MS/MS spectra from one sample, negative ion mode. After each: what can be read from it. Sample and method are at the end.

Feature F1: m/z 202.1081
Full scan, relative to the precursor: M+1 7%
70.066 (1) (C4H8N-) | 79.957 (2) | 80.965 (1) | 114.092 (2) (C6H12NO- (loss of C3H4O3)) | 123.045 (9) (C7H7O2- (loss of C2H9NO2)) | 127.870 (1) | 130.087 (15) (C6H12NO2- (loss of C3H4O2)) | 140.108 (2) (C8H14NO- (loss of CH2O3)) | 158.118 (19) (C8H16NO2- (loss of CO2)) | 164.836 (15) | 166.833 (4) | 202.108 (100) (C9H16NO4- precursor)
Result: Likely formula C9H17NO4 ([M-H]-, ion C9H16NO4-). Class: Carboxylic acids and derivatives. Confidence 0.99. RT = 223 s CE 30.

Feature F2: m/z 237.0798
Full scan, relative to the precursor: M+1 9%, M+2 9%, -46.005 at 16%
79.957 (6) | 80.965 (100) (HO3S-) | 96.960 (5) (HO4S-) | 112.937 (4) | 192.995 (4) | 237.080 (95) (C9H17O5S- precursor)
Result: Composition C9H17O5S-; not identified further. Confidence 1.00. RT = 221 s CE 30.

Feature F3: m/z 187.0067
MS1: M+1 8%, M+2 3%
79.957 (15) | 80.965 (5) (HO3S-) | 107.050 (45) (C7H7O- (loss of SO3)) | 125.097 (3) | 141.868 (10) | 187.007 (100) (C7H7O4S- precursor)
Result: Composition C7H7O4S-; not identified further. Class: Organic sulfuric acids and derivatives. Confidence 1.00. RT = 223 s CE 30.

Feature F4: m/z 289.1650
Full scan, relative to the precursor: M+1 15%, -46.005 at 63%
59.014 (5) (C2H3O2-) | 79.957 (2) | 80.965 (5) | 83.050 (2) (C5H7O-) | 85.030 (4) (C4H5O2-) | 96.960 (7) | 97.066 (1) (C6H9O-) | 109.066 (3) (C7H9O-) | 111.045 (3) (C6H7O2-) | 115.040 (1) | 125.097 (1) (C8H13O-) | 125.873 (15) | 127.040 (1) (C6H7O3-) | 171.102 (1) (C9H15O3-) | 209.154 (4) (C13H21O2- (loss of CH4O4)) | 227.165 (13) (C13H23O3- (loss of CH2O3)) | 229.144 (1) (C12H21O4- (loss of C2H4O2)) | 245.084 (1) | 245.176 (3) (C13H25O4- (loss of CO2)) | 253.144 (3) (C14H21O4- (loss of 2 H2O)) | 271.154 (25) (C14H23O5- (loss of H2O)) | 289.165 (100) (C14H25O6- precursor)
Result: Composition C14H25O6-; not identified further. Class: Fatty Acyls. Confidence 1.00. RT = 229 s CE 30.

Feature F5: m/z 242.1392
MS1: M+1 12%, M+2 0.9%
72.045 (6) (C3H6NO-) | 74.025 (100) (C2H4NO2-) | 242.139 (45) (C12H20NO4- precursor)
Result: Likely formula C12H21NO4 ([M-H]-, ion C12H20NO4-). Class: Carboxylic acids and derivatives. Confidence 0.98. RT = 228 s CE 30.

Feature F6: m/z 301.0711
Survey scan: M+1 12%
80.965 (3) | 93.034 (4) | 107.050 (5) (C7H7O-) | 195.081 (10) (C14H11O-) | 212.084 (17) (C14H12O2-•) | 213.092 (100) (C14H13O2- (loss of C2O4)) | 219.069 (3) | 257.081 (48) (C15H13O4- (loss of CO2)) | 301.074 (8) (C16H13O6- precursor)
Result: Likely formula C16H14O6 ([M-H]-, ion C16H13O6-). Confidence 0.99. RT = 225 s CE 30.

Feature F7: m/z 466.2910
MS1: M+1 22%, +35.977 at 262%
61.988 (4) | 154.062 (100) (C6H8N3O2-) | 171.102 (17) (C9H15O3-) | 194.093 (56) (C9H12N3O2-) | 276.171 (8) (C15H22N3O2-) | 330.181 (3) | 336.193 (3) | 348.192 (80) (C18H26N3O4-) | 349.195 (4) | 366.202 (92) (C18H28N3O5-) | 367.207 (4) | 430.270 (4) (C24H36N3O4- (loss of 2 H2O)) | 448.278 (6) | 466.298 (28)
Result: Tentative composition C24H40N3O6-. Confidence 0.51. RT = 230 s CE 30.

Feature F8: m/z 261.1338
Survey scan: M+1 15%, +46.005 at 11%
59.014 (17) (C2H3O2-) | 79.957 (7) | 80.965 (9) | 181.123 (5) (C11H17O2- (loss of CH4O4)) | 199.134 (9) (C11H19O3- (loss of CH2O3)) | 201.113 (100) (C10H17O4- (loss of C2H4O2)) | 201.149 (4) | 225.113 (28) (C12H17O4- (loss of 2 H2O)) | 243.124 (26) (C12H19O5- (loss of H2O)) | 261.134 (46) (C12H21O6- precursor)
Result: Composition C12H21O6-; not identified further. Confidence 1.00. RT = 220 s CE 30.

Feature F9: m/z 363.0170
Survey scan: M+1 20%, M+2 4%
268.037 (6) | 283.060 (100) (C16H11O5- (loss of SO3)) | 363.018 (4) (C16H11O8S- precursor)
Result: Likely formula C16H12O8S ([M-H]-, ion C16H11O8S-). Confidence 0.96. RT = 232 s CE 30.

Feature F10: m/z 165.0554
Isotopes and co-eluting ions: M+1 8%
72.993 (16) (C2HO3- (loss of C7H8)) | 103.055 (4) (C8H7- (loss of CH2O3)) | 119.050 (17) (C8H7O- (loss of CH2O2)) | 121.029 (11) | 121.066 (3) | 147.045 (100) (C9H7O2- (loss of H2O)) | 165.055 (66) (C9H9O3- precursor)
Result: [M-H]- of 3-phenyllactic acid (C9H10O3); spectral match. C(O)(Cc1ccccc1)C(=O)O Alternative with the same formula: Tropic acid (O=C(O)C(CO)c1ccccc1). Belongs to Phenylpropanoids and polyketides > Phenylpropanoic acids. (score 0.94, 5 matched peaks). RT = 229 s CE 30.

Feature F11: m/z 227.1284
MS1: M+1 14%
59.014 (100) (C2H3O2-) | 69.034 (3) | 79.957 (12) | 148.024 (4) | 165.128 (4) (C11H17O- (loss of CH2O3)) | 167.107 (6) (C10H15O2- (loss of C2H4O2)) | 183.103 (4) | 183.138 (4) | 209.118 (5) (C12H17O3- (loss of H2O)) | 227.128 (98) (C12H19O4- precursor)
Result: Composition C12H19O4-; not identified further. Confidence 1.00. RT = 222 s CE 30.

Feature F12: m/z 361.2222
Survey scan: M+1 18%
59.014 (1) (C2H3O2-) | 79.957 (2) | 80.965 (4) | 83.050 (1) (C5H7O-) | 87.045 (3) (C4H7O2-) | 113.024 (1) (C5H5O3-) | 113.060 (1) (C6H9O2-) | 171.102 (3) (C9H15O3-) | 185.117 (1) (C10H17O3-) | 195.102 (1) (C11H15O3-) | 201.113 (5) (C10H17O4-) | 209.118 (2) | 211.134 (3) (C12H19O3-) | 229.144 (13) (C12H21O4-) | 237.149 (2) | 255.160 (3) (C14H23O4-) | 261.150 (1) (C16H21O3-) | 273.170 (9) (C14H25O5- (loss of C4H8O2)) | 279.159 (1) (C16H23O4- (loss of C2H10O3)) | 325.202 (2) (C18H29O5- (loss of 2 H2O)) | 343.211 (4) (C18H31O6- (loss of H2O)) | 361.222 (100) (C18H33O7- precursor)
Result: Likely formula C18H34O7 ([M-H]-, ion C18H33O7-). Confidence 0.98. RT = 226 s CE 30.
Structure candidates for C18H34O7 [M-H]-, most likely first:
- CCC(O)C(O)CC(O)C(O)C=CC(O)CCCCCCCC(=O)O (in silico), p=7%
- CCC(O)C(O)CC1OC(C(O)CCCCCCCC(=O)O)CC1O (in silico), p=4%
- something else, p=89%

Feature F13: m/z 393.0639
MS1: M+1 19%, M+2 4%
123.045 (4) (C7H7O2-) | 313.107 (88) (C18H17O5- (loss of SO3)) | 393.063 (100) (C18H17O8S- precursor)
Result: Likely formula C18H18O8S ([M-H]-, ion C18H17O8S-). Confidence 0.99. RT = 231 s CE 30.

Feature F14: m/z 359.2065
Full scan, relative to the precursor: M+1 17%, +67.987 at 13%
79.957 (10) | 80.965 (16) | 85.030 (4) (C4H5O2-) | 111.045 (5) (C6H7O2-) | 127.040 (3) (C6H7O3-) | 151.076 (4) (C9H11O2-) | 154.082 (4) | 169.088 (4) (C9H13O3-) | 169.105 (6) | 171.102 (47) (C9H15O3-) | 185.120 (4) | 193.123 (10) (C12H17O2-) | 201.113 (8) (C10H17O4-) | 223.134 (4) (C13H19O3-) | 241.126 (6) | 259.134 (14) (C16H19O3-) | 275.202 (7) | 277.144 (5) (C16H21O4- (loss of C2H10O3)) | 298.148 (4) | 323.202 (4) | 341.198 (5) | 359.207 (100) (C18H31O7- precursor)
Result: Composition C18H31O7-; not identified further. Confidence 0.93. RT = 228 s CE 30.

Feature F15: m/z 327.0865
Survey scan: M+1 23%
79.957 (5) | 237.092 (4) (C16H13O2- (loss of C2H2O4)) | 239.107 (100) (C16H15O2- (loss of C2O4)) | 263.129 (5) | 265.087 (11) (C17H13O3- (loss of CH2O3)) | 283.097 (79) (C17H15O4- (loss of CO2)) | 309.076 (14) (C18H13O5- (loss of H2O)) | 327.087 (77) (C18H15O6- precursor)
Result: Likely formula C18H16O6 ([M-H]-, ion C18H15O6-). Confidence 0.99. RT = 230 s CE 30.
Structure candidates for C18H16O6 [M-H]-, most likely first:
- 2,4-bis(4-hydroxyphenyl)cyclobutane-1,3-dicarboxylic acid, O=C(O)C1C(c2ccc(O)cc2)C(C(=O)O)C1c1ccc(O)cc1, p=28%
- O=C(O)C1C(C(=O)O)C(c2ccc(O)cc2)C1c1ccc(O)cc1, p=8%
- 2,4-bis(3-hydroxyphenyl)cyclobutane-1,3-dicarboxylic acid, O=C(O)C1C(c2cccc(O)c2)C(C(=O)O)C1c1cccc(O)c1, p=6%
- 2,4-bis(2-hydroxyphenyl)cyclobutane-1,3-dicarboxylic acid, O=C(O)C1C(c2ccccc2O)C(C(=O)O)C1c1ccccc1O, p=4%
- something else, p=54%

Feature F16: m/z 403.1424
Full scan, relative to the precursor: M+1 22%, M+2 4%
61.988 (3) | 79.958 (5) | 80.965 (100) (HO3S-) | 109.066 (4) | 125.873 (5) | 148.039 (3) | 157.087 (92) (C8H13O3-) | 160.842 (4) | 163.076 (85) (C10H11O2-) | 259.170 (22) (C17H23O2-) | 303.160 (20) (C18H23O4- (loss of H4O4S)) | 321.170 (43) (C18H25O5- (loss of H2O3S)) | 365.193 (4) | 367.213 (4) | 403.143 (61) (C18H27O8S- precursor)
Result: Formula only (level 4): C18H28O8S, [M-H]-. RT = 227 s CE 30.

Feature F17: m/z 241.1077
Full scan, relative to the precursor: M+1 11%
59.014 (26) (C2H3O2-) | 79.957 (3) | 83.050 (5) (C5H7O-) | 179.108 (7) (C11H15O2- (loss of CH2O3)) | 181.087 (100) (C10H13O3- (loss of C2H4O2)) | 197.081 (5) (C10H13O4- (loss of C2H4O)) | 197.118 (5) (C11H17O3- (loss of CO2)) | 223.098 (5) (C12H15O4- (loss of H2O)) | 241.108 (86) (C12H17O5- precursor)
Result: Composition C12H17O5-; not identified further. Confidence 1.00. RT = 221 s CE 30.

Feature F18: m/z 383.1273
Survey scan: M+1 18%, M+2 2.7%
79.957 (7) | 80.965 (14) (HO3S-) | 124.077 (26) (C7H10NO-) | 134.097 (4) | 257.165 (100) (C16H21N2O-) | 303.123 (9) (C17H19O5- (loss of H4N2OS)) | 383.129 (24) (C17H23N2O6S- precursor)
Result: Formula only (level 4): C17H24N2O6S, [M-H]-. RT = 227 s CE 30.

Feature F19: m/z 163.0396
91.055 (33) (C7H7- (loss of C2O3)) | 119.050 (100) (C8H7O- (loss of CO2)) | 163.040 (32) (C9H7O3- precursor)
Result: Likely formula C9H8O3 ([M-H]-, ion C9H7O3-). Confidence 0.99. RT = 225 s CE 30.
Structure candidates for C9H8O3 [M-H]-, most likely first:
- Phenylpyruvic acid, O=C(O)C(=O)Cc1ccccc1, p=12%
- 2-Acetylbenzoic acid, CC(=O)c1ccccc1C(=O)O, p=4%
- 3-hydroxycinnamic acid, O=C(O)C=Cc1cccc(O)c1, p=4%
- something else, p=80%

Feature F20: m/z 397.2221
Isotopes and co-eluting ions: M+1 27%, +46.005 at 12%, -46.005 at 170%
79.957 (10) | 80.965 (16) | 96.960 (7) | 124.007 (10) | 125.873 (7) | 132.902 (9) | 160.842 (8) | 203.107 (7) (C13H15O2-) | 203.146 (6) | 271.135 (9) | 280.990 (7) | 281.151 (7) | 297.163 (5) | 315.124 (19) | 317.134 (11) | 349.199 (5) | 351.217 (100) (C20H31O5- (loss of CH2O2)) | 361.221 (12) | 397.218 (25) (C21H33O7- precursor)
Result: Composition C21H33O7-; not identified further. Confidence 0.98. RT = 229 s CE 30.

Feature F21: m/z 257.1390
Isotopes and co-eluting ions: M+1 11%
79.957 (4) | 80.965 (4) | 151.113 (83) (C10H15O-) | 195.102 (3) | 195.139 (56) (C12H19O2- (loss of CH2O3)) | 219.845 (15) | 220.845 (4) | 221.842 (32) | 239.128 (72) (C13H19O4- (loss of H2O)) | 257.139 (100) (C13H21O5- precursor)
Result: Likely formula C13H22O5 ([M-H]-, ion C13H21O5-). Confidence 0.99. RT = 223 s CE 30.

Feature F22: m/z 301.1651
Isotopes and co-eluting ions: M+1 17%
79.957 (2) | 80.965 (1) | 97.066 (1) | 141.092 (3) (C8H13O2-) | 171.102 (1) | 185.082 (1) | 195.081 (2) | 212.083 (3) | 213.092 (18) (C14H13O2- (loss of CH12O4)) | 221.155 (2) (C14H21O2- (loss of CH4O4)) | 227.128 (1) (C12H19O4- (loss of C3H6O2)) | 239.165 (4) (C14H23O3- (loss of CH2O3)) | 257.082 (8) | 265.144 (4) (C15H21O4- (loss of 2 H2O)) | 283.154 (33) (C15H23O5- (loss of H2O)) | 283.195 (1) | 301.165 (100) (C15H25O6- precursor)
Result: Likely formula C15H26O6 ([M-H]-, ion C15H25O6-). Confidence 0.96. RT = 226 s CE 30.

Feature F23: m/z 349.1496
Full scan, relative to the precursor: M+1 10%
59.014 (4) (C2H3O2-) | 71.014 (4) (C3H3O2-) | 75.009 (10) (C2H3O3-) | 79.958 (5) | 80.965 (10) | 85.030 (8) (C4H5O2-) | 99.009 (4) (C4H3O3-) | 109.066 (8) (C7H9O-) | 113.024 (18) (C5H5O3-) | 123.081 (3) (C8H11O-) | 124.008 (7) | 143.046 (3) | 153.056 (6) (C8H9O3-) | 157.015 (3) (C6H5O5-) | 167.072 (5) (C9H11O3-) | 171.067 (4) (C8H11O4-) | 173.118 (24) (C9H17O3-) | 175.026 (6) | 269.046 (4) | 287.151 (7) | 297.091 (3) | 349.150 (100) (C15H25O9- precursor)
Result: Composition C15H25O9-; not identified further. Confidence 1.00. RT = 223 s CE 30.

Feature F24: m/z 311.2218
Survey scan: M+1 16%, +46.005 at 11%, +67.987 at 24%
75.072 (3) | 79.957 (10) | 80.965 (13) | 96.929 (3) | 96.960 (5) | 139.113 (14) (C9H15O-) | 171.102 (25) (C9H15O3-) | 193.123 (7) (C12H17O2-) | 211.133 (20) (C12H19O3-) | 293.147 (4) | 293.211 (100) (C18H29O3- (loss of H2O)) | 293.253 (4) | 311.222 (66) (C18H31O4- precursor)
Result: Composition C18H31O4-; not identified further. Class: Fatty Acyls. Confidence 1.00. RT = 230 s CE 30.

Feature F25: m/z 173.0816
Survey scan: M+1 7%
111.081 (99) (C7H11O- (loss of CH2O3)) | 129.092 (6) (C7H13O2- (loss of CO2)) | 173.081 (100) (C8H13O4- precursor)
Result: Composition C8H13O4-; not identified further. Class: Fatty Acyls. May be an in-source fragment. Confidence 1.00. RT = 223 s CE 30.

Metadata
Sample origin: Mus musculus
Mass spectrometer: Thermo Orbitrap Exploris 120
Sample metadata: strain: C57BL/6J; treatment: sodium fluoride (gavage); material: ileal contents; time: 8 weeks; extract: 80% methanol-water; dose: 12 mg/kg
Study: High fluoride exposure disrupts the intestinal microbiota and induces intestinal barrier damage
